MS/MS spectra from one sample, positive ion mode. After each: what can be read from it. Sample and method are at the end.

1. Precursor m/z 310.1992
109.1006[31%] (C8H13+)
127.1109[100%] (C8H15O+)
215.1419[3%]
275.1625[11%] (C17H23O3+)
293.1732[4%] (C17H25O4+)
310.1981[7%] (C17H28NO4+ precursor)
Interpretation: Ion formula C17H28NO4+; adduct and structure open. RT = 573 s

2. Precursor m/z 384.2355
97.0642[5%] (C6H9O+)
97.1006[21%] (C7H13+)
111.1161[18%] (C8H15+)
117.0538[59%] (C5H9O3+)
121.0639[4%]
121.1003[8%] (C9H13+)
139.1108[31%] (C9H15O+)
141.1264[4%]
151.0744[5%] (C9H11O2+)
157.1213[41%] (C9H17O2+)
211.0950[8%] (C11H15O4+)
233.1521[3%]
237.0742[12%]
289.1775[4%] (C18H25O3+)
331.1885[8%] (C20H27O4+)
349.1988[100%] (C20H29O5+)
349.2296[3%]
367.2455[3%]
Interpretation: C20H34NO6+; most likely C20H30O6 as [M+NH4]+. No structure assigned. RT = 574 s

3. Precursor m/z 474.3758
87.0435[11%] (C4H7O2+)
89.0591[19%]
100.1114[5%] (C6H14N+)
120.9653[4%]
121.0639[3%] (C8H9O+)
131.0694[7%] (C6H11O3+)
133.0639[5%] (C9H9O+)
133.0850[16%]
135.0795[3%] (C9H11O+)
144.1009[4%] (C7H14NO2+)
147.0795[5%] (C10H11O+)
236.1478[12%] (C10H22NO5+)
289.2145[3%]
311.2559[8%] (C19H35O3+)
413.2036[6%]
431.2141[22%]
439.3030[4%]
474.3760[100%] (C26H52NO6+ precursor)
Interpretation: lyso-DGTS or lyso-DGTA betaine lipid; LDGTS 16:0; C26H51NO6; [M+H]+. RT = 574 s

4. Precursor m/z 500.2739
79.0540[29%] (C6H7+)
81.0695[31%] (C6H9+)
89.0591[25%]
91.0536[37%] (C7H7+)
93.0693[39%] (C7H9+)
95.0850[44%] (C7H11+)
105.0692[29%] (C8H9+)
107.0847[30%] (C8H11+)
109.1005[57%] (C8H13+)
117.0690[21%] (C9H9+)
119.0848[30%] (C9H11+)
121.1004[22%] (C9H13+)
131.0845[31%] (C10H11+)
133.1000[26%] (C10H13+)
137.0952[50%] (C9H13O+)
145.1000[24%] (C11H13+)
169.1212[43%] (C10H17O2+)
359.2560[100%] (C23H35O3+)
Interpretation: Lipid: LPE 20:5 (C25H42NO7P, [M+H]+). The chain is known only by its carbons and double bonds. RT = 574 s

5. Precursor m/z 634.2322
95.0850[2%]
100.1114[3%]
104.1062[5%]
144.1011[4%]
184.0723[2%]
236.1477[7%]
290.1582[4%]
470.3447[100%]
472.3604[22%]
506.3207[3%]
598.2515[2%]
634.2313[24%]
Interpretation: No confident match or formula. RT = 575 s

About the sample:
Source given for the study: environmental samples
Acquired on: Q Exactive
Setting: BEAST 2018 mesocosm experiment
Material: seawater dissolved organic matter
Bloom: 3
Extract: PPL solid-phase extraction
Title: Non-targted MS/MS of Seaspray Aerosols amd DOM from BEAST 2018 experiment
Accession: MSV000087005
